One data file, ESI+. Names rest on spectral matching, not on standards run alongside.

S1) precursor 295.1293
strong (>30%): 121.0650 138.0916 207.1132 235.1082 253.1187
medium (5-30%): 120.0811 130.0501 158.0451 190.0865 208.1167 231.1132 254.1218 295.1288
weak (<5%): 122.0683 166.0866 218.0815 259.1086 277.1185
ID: Likely formula C14H18N2O5 ([M+H]+, ion C14H19N2O5+). tR 100 s.
Peaks: 295.1288 = C14H19N2O5+ precursor; 277.1185 = C14H17N2O4+ (loss of H2O); 253.1187 = C12H17N2O4+ (loss of C2H2O); 235.1082 = C12H15N2O3+ (loss of C2H4O2); 231.1132 = C13H15N2O2+ (loss of CH2O2 + H2O); 207.1132 = C11H15N2O2+ (loss of C3H4O3); 190.0865 = C11H12NO2+; 166.0866 = C9H12NO2+; 158.0451 = C6H8NO4+; 138.0916 = C8H12NO+; 130.0501 = C5H8NO3+; 121.0650 = C8H9O+; 120.0811 = C8H10N+
Chance of each structure for C14H18N2O5 [M+H]+: CC(=O)NC(CC(=O)NCCc1ccc(O)cc1)C(=O)O (in silico) 0.10; CC(=O)NC(CC(=O)O)C(=O)NCCc1ccc(O)cc1 (in silico) 0.03; something else 0.87

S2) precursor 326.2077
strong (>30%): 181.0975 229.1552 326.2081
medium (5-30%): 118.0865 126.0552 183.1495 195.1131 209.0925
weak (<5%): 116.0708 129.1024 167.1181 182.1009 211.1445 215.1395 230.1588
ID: Likely formula C16H27N3O4 ([M+H]+, ion C16H28N3O4+). tR 101 s.
Peaks: 326.2081 = C16H28N3O4+ precursor; 229.1552 = C11H21N2O3+ (loss of C5H7NO); 215.1395 = C10H19N2O3+; 211.1445 = C11H19N2O2+; 209.0925 = C10H13N2O3+; 195.1131 = C10H15N2O2+; 183.1495 = C10H19N2O+; 181.0975 = C9H13N2O2+; 126.0552 = C6H8NO2+; 118.0865 = C5H12NO2+
Chance of each structure for C16H27N3O4 [M+H]+: Pro-Pro-Ile, CCC(C)C(NC(=O)C1CCCN1C(=O)C1CCCN1)C(=O)O 0.20; Pro-Pro-Leu, CC(C)CC(NC(=O)C1CCCN1C(=O)C1CCCN1)C(=O)O 0.08; something else 0.72

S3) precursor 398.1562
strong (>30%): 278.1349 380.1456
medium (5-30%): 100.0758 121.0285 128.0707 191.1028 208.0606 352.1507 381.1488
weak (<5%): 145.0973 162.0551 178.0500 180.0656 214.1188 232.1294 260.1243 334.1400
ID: Likely formula C17H23N3O8 ([M+H]+, ion C17H24N3O8+). tR 103 s.
Peaks: 380.1456 = C17H22N3O7+ (loss of H2O); 352.1507 = C16H22N3O6+ (loss of CH2O2); 278.1349 = C10H20N3O6+; 260.1243 = C10H18N3O5+; 208.0606 = C10H10NO4+; 191.1028 = C7H15N2O4+; 128.0707 = C6H10NO2+; 121.0285 = C7H5O2+; 100.0758 = C5H10NO+

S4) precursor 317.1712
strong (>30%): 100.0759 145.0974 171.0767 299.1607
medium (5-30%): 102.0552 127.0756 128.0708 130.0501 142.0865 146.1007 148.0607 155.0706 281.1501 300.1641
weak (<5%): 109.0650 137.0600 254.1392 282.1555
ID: Likely formula C14H24N2O6 ([M+H]+, ion C14H25N2O6+). tR 117 s.
Peaks: 299.1607 = C14H23N2O5+ (loss of H2O); 281.1501 = C14H21N2O4+ (loss of 2 H2O); 171.0767 = C7H11N2O3+; 155.0706 = C8H11O3+; 148.0607 = C5H10NO4+; 145.0974 = C6H13N2O2+; 142.0865 = C7H12NO2+; 137.0600 = C8H9O2+; 130.0501 = C5H8NO3+; 128.0708 = C6H10NO2+; 127.0756 = C7H11O2+; 102.0552 = C4H8NO2+; 100.0759 = C5H10NO+

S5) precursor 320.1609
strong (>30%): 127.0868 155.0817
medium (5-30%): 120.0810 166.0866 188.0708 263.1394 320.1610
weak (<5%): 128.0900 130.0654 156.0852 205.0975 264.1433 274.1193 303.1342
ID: Composition C16H22N3O4+; not identified further. Likely class: Polypeptides. tR 120 s.
Peaks: 320.1610 = C16H22N3O4+ precursor; 303.1342 = C16H19N2O4+ (loss of NH3); 274.1193 = C14H16N3O3+ (loss of C2H6O); 263.1394 = C14H19N2O3+ (loss of C2H3NO); 188.0708 = C11H10NO2+; 166.0866 = C9H12NO2+; 155.0817 = C7H11N2O2+; 127.0868 = C6H11N2O+; 120.0810 = C8H10N+

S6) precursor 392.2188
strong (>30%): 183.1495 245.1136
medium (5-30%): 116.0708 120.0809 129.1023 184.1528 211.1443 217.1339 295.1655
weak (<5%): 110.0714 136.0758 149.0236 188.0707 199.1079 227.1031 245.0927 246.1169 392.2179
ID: Likely formula C20H29N3O5 ([M+H]+, ion C20H30N3O5+). tR 122 s.
Peaks: 392.2179 = C20H30N3O5+ precursor; 295.1655 = C15H23N2O4+ (loss of C5H7NO); 245.1136 = C10H17N2O5+; 227.1031 = C10H15N2O4+; 217.1339 = C13H17N2O+; 211.1443 = C11H19N2O2+; 199.1079 = C9H15N2O3+; 183.1495 = C10H19N2O+; 149.0236 = C8H5O3+; 129.1023 = C6H13N2O+; 120.0809 = C8H10N+; 116.0708 = C5H10NO2+

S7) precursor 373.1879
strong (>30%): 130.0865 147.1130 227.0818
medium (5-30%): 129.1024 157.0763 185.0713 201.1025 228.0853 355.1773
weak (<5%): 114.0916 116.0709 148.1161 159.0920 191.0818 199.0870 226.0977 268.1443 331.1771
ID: Likely formula C19H24N4O4 ([M+H]+, ion C19H25N4O4+). tR 126 s.
Peaks: 355.1773 = C19H23N4O3+ (loss of H2O); 227.0818 = C13H11N2O2+; 201.1025 = C12H13N2O+; 185.0713 = C11H9N2O+; 159.0920 = C10H11N2+; 157.0763 = C10H9N2+; 147.1130 = C6H15N2O2+; 130.0865 = C6H12NO2+; 129.1024 = C6H13N2O+

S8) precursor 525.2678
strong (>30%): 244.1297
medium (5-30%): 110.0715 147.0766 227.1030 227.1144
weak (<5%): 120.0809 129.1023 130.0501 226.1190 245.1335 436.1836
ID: Composition C23H37N6O8+; not identified further. tR 128 s.
Peaks: 244.1297 = C10H18N3O4+; 227.1144 = C9H15N4O3+; 147.0766 = C5H11N2O3+; 110.0715 = C5H8N3+

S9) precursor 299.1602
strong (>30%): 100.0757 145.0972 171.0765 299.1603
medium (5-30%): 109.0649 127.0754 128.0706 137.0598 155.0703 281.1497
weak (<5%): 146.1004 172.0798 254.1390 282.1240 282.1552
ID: Composition C14H23N2O5+; not identified further. tR 135 s.
Peaks: 299.1603 = C14H23N2O5+ precursor; 281.1497 = C14H21N2O4+ (loss of H2O); 171.0765 = C7H11N2O3+; 155.0703 = C8H11O3+; 145.0972 = C6H13N2O2+; 137.0598 = C8H9O2+; 128.0706 = C6H10NO2+; 127.0754 = C7H11O2+; 109.0649 = C7H9O+; 100.0757 = C5H10NO+

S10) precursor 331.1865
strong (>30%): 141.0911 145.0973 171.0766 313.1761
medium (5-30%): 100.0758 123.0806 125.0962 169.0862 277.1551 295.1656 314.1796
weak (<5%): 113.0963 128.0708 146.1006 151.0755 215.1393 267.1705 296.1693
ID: Likely formula C15H26N2O6 ([M+H]+, ion C15H27N2O6+). tR 135 s.
Peaks: 313.1761 = C15H25N2O5+ (loss of H2O); 295.1656 = C15H23N2O4+ (loss of 2 H2O); 277.1551 = C15H21N2O3+ (loss of 3 H2O); 267.1705 = C14H23N2O3+ (loss of CH2O2 + H2O); 171.0766 = C7H11N2O3+; 169.0862 = C9H13O3+; 145.0973 = C6H13N2O2+; 141.0911 = C8H13O2+; 128.0708 = C6H10NO2+; 125.0962 = C8H13O+; 123.0806 = C8H11O+; 100.0758 = C5H10NO+

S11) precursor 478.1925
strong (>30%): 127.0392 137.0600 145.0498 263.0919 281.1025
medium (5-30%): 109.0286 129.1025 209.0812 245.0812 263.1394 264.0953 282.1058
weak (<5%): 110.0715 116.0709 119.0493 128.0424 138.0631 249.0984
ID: Level 3: C20H28O12 | [M+NH4]+ | 6-O-(Phenylacetyl)-alpha-D-glucopyranosyl alpha-D-glucopyranoside or isomer | O=C(Cc1ccccc1)OCC1OC(OC2OC(CO)C(O)C(O)C2O)C(O)C(O)C1O. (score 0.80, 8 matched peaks). tR 140 s.
Peaks: 281.1025 = C14H17O6+; 245.0812 = C14H13O4+; 209.0812 = C11H13O4+; 145.0498 = C6H9O4+; 137.0600 = C8H9O2+; 127.0392 = C6H7O3+; 109.0286 = C6H5O2+

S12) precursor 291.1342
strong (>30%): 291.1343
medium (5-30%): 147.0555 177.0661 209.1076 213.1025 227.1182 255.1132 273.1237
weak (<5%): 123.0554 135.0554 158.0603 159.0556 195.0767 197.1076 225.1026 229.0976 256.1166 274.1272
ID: Composition C15H19N2O4+; not identified further. tR 144 s.
Peaks: 291.1343 = C15H19N2O4+ precursor; 273.1237 = C15H17N2O3+ (loss of H2O); 255.1132 = C15H15N2O2+ (loss of 2 H2O); 229.0976 = C13H13N2O2+ (loss of C2H6O2); 227.1182 = C14H15N2O+ (loss of CH2O2 + H2O); 225.1026 = C14H13N2O+ (loss of CH6O3); 213.1025 = C13H13N2O+ (loss of C2H6O3); 209.1076 = C14H13N2+ (loss of CH6O4); 197.1076 = C13H13N2+ (loss of C2H6O4); 195.0767 = C9H11N2O3+ (loss of C6H8O); 177.0661 = C9H9N2O2+; 159.0556 = C9H7N2O+; 158.0603 = C10H8NO+; 147.0555 = C8H7N2O+; 135.0554 = C7H7N2O+; 123.0554 = C6H7N2O+

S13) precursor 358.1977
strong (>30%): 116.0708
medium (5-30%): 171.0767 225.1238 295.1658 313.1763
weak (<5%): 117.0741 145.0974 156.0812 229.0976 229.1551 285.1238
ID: Likely formula C16H27N3O6 ([M+H]+, ion C16H28N3O6+). Likely class: Carboxylic acids and derivatives. tR 145 s.
Peaks: 313.1763 = C15H25N2O5+ (loss of CH3NO); 295.1658 = C15H23N2O4+ (loss of CH5NO2); 229.1551 = C11H21N2O3+; 229.0976 = C13H13N2O2+; 225.1238 = C11H17N2O3+; 171.0767 = C7H11N2O3+; 116.0708 = C5H10NO2+
Chance of each structure for C16H27N3O6 [M+H]+: Glu-Ile-Pro, CCC(C)C(NC(=O)C(N)CCC(=O)O)C(=O)N1CCCC1C(=O)O 0.05; Glu-Leu-Pro, CC(C)CC(NC(=O)C(N)CCC(=O)O)C(=O)N1CCCC1C(=O)O 0.05; something else 0.90

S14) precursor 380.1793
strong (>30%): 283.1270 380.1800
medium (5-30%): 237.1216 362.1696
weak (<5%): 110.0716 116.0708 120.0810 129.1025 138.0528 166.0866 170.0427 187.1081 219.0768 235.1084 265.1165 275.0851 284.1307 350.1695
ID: Likely formula C16H27N3O6 ([M+Na]+, ion C16H27N3NaO6+). tR 146 s.
Peaks: 380.1800 = C16H27N3NaO6+ precursor; 362.1696 = C16H25N3NaO5+ (loss of H2O); 350.1695 = C15H25N3NaO5+ (loss of CH2O); 283.1270 = C11H20N2NaO5+ (loss of C5H7NO); 265.1165 = C11H18N2NaO4+; 237.1216 = C10H18N2NaO3+; 187.1081 = C8H15N2O3+; 170.0427 = C5H9NNaO4+; 166.0866 = C9H12NO2+; 138.0528 = C5H9NNaO2+; 129.1025 = C6H13N2O+; 120.0810 = C8H10N+; 116.0708 = C5H10NO2+; 110.0716 = C5H8N3+

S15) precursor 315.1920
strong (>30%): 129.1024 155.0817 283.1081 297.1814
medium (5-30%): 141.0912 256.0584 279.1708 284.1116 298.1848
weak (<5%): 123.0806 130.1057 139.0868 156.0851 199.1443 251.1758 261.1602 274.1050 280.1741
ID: Likely formula C15H26N2O5 ([M+H]+, ion C15H27N2O5+). tR 148 s.
Peaks: 297.1814 = C15H25N2O4+ (loss of H2O); 279.1708 = C15H23N2O3+ (loss of 2 H2O); 261.1602 = C15H21N2O2+ (loss of 3 H2O); 199.1443 = C10H19N2O2+; 155.0817 = C7H11N2O2+; 141.0912 = C8H13O2+; 129.1024 = C6H13N2O+; 123.0806 = C8H11O+
Chance of each structure for C15H26N2O5 [M+H]+: CC(C)C=CC(O)C(O)C(O)C(=O)NC1CCCCNC1=O 0.11; something else 0.89

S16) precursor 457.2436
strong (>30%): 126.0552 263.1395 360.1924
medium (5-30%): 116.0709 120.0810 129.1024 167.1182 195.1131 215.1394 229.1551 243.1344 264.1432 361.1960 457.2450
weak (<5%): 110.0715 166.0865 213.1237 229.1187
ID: Likely formula C24H32N4O5 ([M+H]+, ion C24H33N4O5+). Likely class: Polypeptides. tR 152 s.
Peaks: 457.2450 = C24H33N4O5+ precursor; 360.1924 = C19H26N3O4+ (loss of C5H7NO); 263.1395 = C14H19N2O3+; 243.1344 = C11H19N2O4+; 229.1551 = C11H21N2O3+; 215.1394 = C10H19N2O3+; 195.1131 = C10H15N2O2+; 167.1182 = C9H15N2O+; 129.1024 = C6H13N2O+; 126.0552 = C6H8NO2+; 120.0810 = C8H10N+; 116.0709 = C5H10NO2+
Chance of each structure for C24H32N4O5 [M+H]+: O=C(O)C(Cc1ccccc1)NC(=O)C1CCCN1C(=O)C1CCCN1C(=O)C1CCCN1 (in silico) 0.21; something else 0.79

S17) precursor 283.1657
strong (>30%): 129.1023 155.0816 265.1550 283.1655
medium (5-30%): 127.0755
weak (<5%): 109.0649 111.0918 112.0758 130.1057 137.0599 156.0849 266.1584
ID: Composition C14H23N2O4+; not identified further. Likely class: Carboxylic acids and derivatives. tR 152 s.
Peaks: 283.1655 = C14H23N2O4+ precursor; 265.1550 = C14H21N2O3+ (loss of H2O); 155.0816 = C7H11N2O2+; 129.1023 = C6H13N2O+; 127.0755 = C7H11O2+

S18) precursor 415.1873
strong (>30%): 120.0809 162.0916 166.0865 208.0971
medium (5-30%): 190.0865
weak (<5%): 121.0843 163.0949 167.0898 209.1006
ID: Composition C22H27N2O6+; not identified further. tR 156 s.
Peaks: 208.0971 = C11H14NO3+; 190.0865 = C11H12NO2+; 166.0865 = C9H12NO2+; 162.0916 = C10H12NO+; 120.0809 = C8H10N+
Chance of each structure for C11H13NO3 [2M+H]+: N-acetylphenylalanine, CC(=O)NC(Cc1ccccc1)C(=O)O 0.30; something else 0.70

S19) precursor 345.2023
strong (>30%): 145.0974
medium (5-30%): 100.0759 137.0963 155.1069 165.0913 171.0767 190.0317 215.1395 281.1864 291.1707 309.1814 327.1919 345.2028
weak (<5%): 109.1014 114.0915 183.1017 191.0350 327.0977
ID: Likely formula C16H28N2O6 ([M+H]+, ion C16H29N2O6+). tR 159 s.
Peaks: 345.2028 = C16H29N2O6+ precursor; 327.1919 = C16H27N2O5+ (loss of H2O); 309.1814 = C16H25N2O4+ (loss of 2 H2O); 291.1707 = C16H23N2O3+ (loss of 3 H2O); 281.1864 = C15H25N2O3+ (loss of CH2O2 + H2O); 215.1395 = C10H19N2O3+; 183.1017 = C10H15O3+; 171.0767 = C7H11N2O3+; 165.0913 = C10H13O2+; 155.1069 = C9H15O2+; 145.0974 = C6H13N2O2+; 137.0963 = C9H13O+; 100.0759 = C5H10NO+

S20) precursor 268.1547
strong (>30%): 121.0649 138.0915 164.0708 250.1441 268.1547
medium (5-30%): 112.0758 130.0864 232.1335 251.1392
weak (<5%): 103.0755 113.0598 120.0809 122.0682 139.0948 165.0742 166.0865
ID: Likely formula C14H21NO4 ([M+H]+, ion C14H22NO4+). Likely class: Phenols. tR 159 s.
Peaks: 268.1547 = C14H22NO4+ precursor; 250.1441 = C14H20NO3+ (loss of H2O); 232.1335 = C14H18NO2+ (loss of 2 H2O); 164.0708 = C9H10NO2+; 138.0915 = C8H12NO+; 130.0864 = C6H12NO2+; 121.0649 = C8H9O+; 112.0758 = C6H10NO+
Chance of each structure for C14H21NO4 [M+H]+: CC(C)(CO)C(O)C(=O)NCCc1ccc(O)cc1 (in silico) 0.22; something else 0.78

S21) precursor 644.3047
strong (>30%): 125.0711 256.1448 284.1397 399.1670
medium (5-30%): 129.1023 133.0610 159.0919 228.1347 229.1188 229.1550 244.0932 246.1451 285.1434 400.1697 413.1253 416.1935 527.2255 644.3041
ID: Likely formula C30H41N7O9 ([M+H]+, ion C30H42N7O9+). tR 161 s.
Peaks: 644.3041 = C30H42N7O9+ precursor; 413.1253 = C22H21O8+; 284.1397 = C16H18N3O2+; 256.1448 = C15H18N3O+; 229.1550 = C11H21N2O3+; 228.1347 = C10H18N3O3+; 159.0919 = C10H11N2+; 133.0610 = C4H9N2O3+; 129.1023 = C6H13N2O+; 125.0711 = C6H9N2O+
Chance of each structure for C30H41N7O9 [M+H]+: CC(C)C(NC(=O)C(CCC(N)=O)NC(=O)C(CC(=O)O)NC(=O)C(Cc1c[nH]c2ccccc12)NC(=O)C1CCCN1)C(=O)O (in silico) 0.21; something else 0.79

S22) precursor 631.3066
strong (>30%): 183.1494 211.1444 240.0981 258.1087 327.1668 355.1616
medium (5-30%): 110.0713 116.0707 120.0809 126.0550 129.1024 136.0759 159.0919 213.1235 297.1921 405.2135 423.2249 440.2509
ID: Likely formula C30H42N6O9 ([M+H]+, ion C30H43N6O9+). tR 169 s.
Peaks: 440.2509 = C20H34N5O6+; 423.2249 = C20H31N4O6+; 355.1616 = C15H23N4O6+; 258.1087 = C10H16N3O5+; 240.0981 = C10H14N3O4+; 213.1235 = C10H17N2O3+; 211.1444 = C11H19N2O2+; 183.1494 = C10H19N2O+; 159.0919 = C10H11N2+; 136.0759 = C8H10NO+; 129.1024 = C6H13N2O+; 126.0550 = C6H8NO2+; 120.0809 = C8H10N+; 116.0707 = C5H10NO2+; 110.0713 = C5H8N3+

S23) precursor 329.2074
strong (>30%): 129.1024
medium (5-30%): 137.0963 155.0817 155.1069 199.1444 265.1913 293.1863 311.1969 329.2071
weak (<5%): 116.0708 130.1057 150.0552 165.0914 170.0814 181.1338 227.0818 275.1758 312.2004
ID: Likely formula C16H28N2O5 ([M+H]+, ion C16H29N2O5+). tR 170 s.
Peaks: 329.2071 = C16H29N2O5+ precursor; 311.1969 = C16H27N2O4+ (loss of H2O); 293.1863 = C16H25N2O3+ (loss of 2 H2O); 275.1758 = C16H23N2O2+ (loss of 3 H2O); 265.1913 = C15H25N2O2+ (loss of CH2O2 + H2O); 199.1444 = C10H19N2O2+; 155.1069 = C9H15O2+; 155.0817 = C7H11N2O2+; 150.0552 = C8H8NO2+; 137.0963 = C9H13O+; 129.1024 = C6H13N2O+

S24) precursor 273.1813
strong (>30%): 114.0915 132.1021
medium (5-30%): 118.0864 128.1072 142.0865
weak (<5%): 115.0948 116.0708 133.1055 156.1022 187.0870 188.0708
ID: Likely formula C13H24N2O4 ([M+H]+, ion C13H25N2O4+). tR 171 s.
Peaks: 142.0865 = C7H12NO2+; 132.1021 = C6H14NO2+; 128.1072 = C7H14NO+; 118.0864 = C5H12NO2+; 114.0915 = C6H12NO+

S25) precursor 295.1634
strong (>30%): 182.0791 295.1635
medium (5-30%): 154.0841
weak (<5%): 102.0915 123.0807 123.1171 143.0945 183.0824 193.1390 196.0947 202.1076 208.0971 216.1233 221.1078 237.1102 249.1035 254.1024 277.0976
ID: Likely formula C13H24N2O4 ([M+Na]+, ion C13H24N2NaO4+). tR 173 s.
Peaks: 295.1635 = C13H24N2NaO4+ precursor; 202.1076 = C9H16NO4+ (loss of C4H8NNa); 196.0947 = C8H15NNaO3+ (loss of C5H9NO); 182.0791 = C7H13NNaO3+; 154.0841 = C6H13NNaO2+; 123.1171 = C9H15+; 102.0915 = C5H12NO+

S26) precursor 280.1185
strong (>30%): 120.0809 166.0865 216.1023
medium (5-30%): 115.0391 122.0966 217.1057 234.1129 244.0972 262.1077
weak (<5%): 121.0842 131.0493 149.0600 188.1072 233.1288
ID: Likely formula C14H17NO5 ([M+H]+, ion C14H18NO5+). Likely class: Carboxylic acids and derivatives. tR 174 s.
Peaks: 262.1077 = C14H16NO4+ (loss of H2O); 244.0972 = C14H14NO3+ (loss of 2 H2O); 234.1129 = C13H16NO3+ (loss of CH2O2); 216.1023 = C13H14NO2+ (loss of CH2O2 + H2O); 166.0865 = C9H12NO2+; 122.0966 = C8H12N+; 120.0809 = C8H10N+; 115.0391 = C5H7O3+
Chance of each structure for C14H17NO5 [M+H]+: 5-[[(1S)-1-carboxy-2-phenylethyl]amino]-5-oxopentanoic acid, O=C(O)CCCC(=O)NC(Cc1ccccc1)C(=O)O 0.14; CC(CC(=O)NC(Cc1ccccc1)C(=O)O)C(=O)O (in silico) 0.04; CC(CC(=O)O)C(=O)NC(Cc1ccccc1)C(=O)O (in silico) 0.04; something else 0.78

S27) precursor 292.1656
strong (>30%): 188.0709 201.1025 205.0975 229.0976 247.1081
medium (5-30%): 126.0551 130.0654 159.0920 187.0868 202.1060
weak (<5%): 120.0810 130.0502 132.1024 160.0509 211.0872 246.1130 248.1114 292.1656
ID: Composition C15H22N3O3+; not identified further. tR 175 s.
Peaks: 292.1656 = C15H22N3O3+ precursor; 247.1081 = C13H15N2O3+ (loss of C2H7N); 246.1130 = C14H16NO3+ (loss of CH6N2); 229.0976 = C13H13N2O2+ (loss of C2H9NO); 205.0975 = C11H13N2O2+ (loss of C4H9NO); 201.1025 = C12H13N2O+ (loss of C3H9NO2); 188.0709 = C11H10NO2+; 187.0868 = C11H11N2O+; 159.0920 = C10H11N2+; 130.0654 = C9H8N+; 126.0551 = C6H8NO2+; 120.0810 = C8H10N+

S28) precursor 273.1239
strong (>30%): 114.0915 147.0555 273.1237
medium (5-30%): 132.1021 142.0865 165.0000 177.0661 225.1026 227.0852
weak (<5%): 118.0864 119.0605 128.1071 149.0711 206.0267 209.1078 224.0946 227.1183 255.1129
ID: Best ion formula, uncertain: C15H17N2O3+. tR 179 s.
Peaks: 273.1237 = C15H17N2O3+ precursor; 255.1129 = C15H15N2O2+ (loss of H2O); 227.1183 = C14H15N2O+ (loss of CH2O2); 225.1026 = C14H13N2O+ (loss of CH4O2); 209.1078 = C14H13N2+ (loss of CH2O2 + H2O); 177.0661 = C9H9N2O2+ (loss of C6H8O); 149.0711 = C8H9N2O+; 147.0555 = C8H7N2O+; 142.0865 = C7H12NO2+; 119.0605 = C7H7N2+; 118.0864 = C5H12NO2+; 114.0915 = C6H12NO+

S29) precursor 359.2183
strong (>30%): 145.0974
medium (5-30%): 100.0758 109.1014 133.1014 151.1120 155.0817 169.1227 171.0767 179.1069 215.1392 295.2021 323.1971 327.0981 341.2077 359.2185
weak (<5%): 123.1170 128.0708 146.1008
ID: Likely formula C17H30N2O6 ([M+H]+, ion C17H31N2O6+). tR 181 s.
Peaks: 359.2185 = C17H31N2O6+ precursor; 341.2077 = C17H29N2O5+ (loss of H2O); 323.1971 = C17H27N2O4+ (loss of 2 H2O); 295.2021 = C16H27N2O3+ (loss of CH2O2 + H2O); 215.1392 = C10H19N2O3+; 179.1069 = C11H15O2+; 171.0767 = C7H11N2O3+; 169.1227 = C10H17O2+; 155.0817 = C7H11N2O2+; 151.1120 = C10H15O+; 145.0974 = C6H13N2O2+; 133.1014 = C10H13+; 123.1170 = C9H15+; 109.1014 = C8H13+; 100.0758 = C5H10NO+

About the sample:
Source: Streptomyces sp.
Acquired on: Q Exactive
Preparation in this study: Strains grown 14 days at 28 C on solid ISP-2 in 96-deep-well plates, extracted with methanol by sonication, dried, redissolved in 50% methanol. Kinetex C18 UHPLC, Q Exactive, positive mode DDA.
Sample: method: C18 reversed phase, positive mode DDA, Q Exactive; extract: methanol; material: culture extract; medium: ISP-2 agar; time: 14 days
Dataset: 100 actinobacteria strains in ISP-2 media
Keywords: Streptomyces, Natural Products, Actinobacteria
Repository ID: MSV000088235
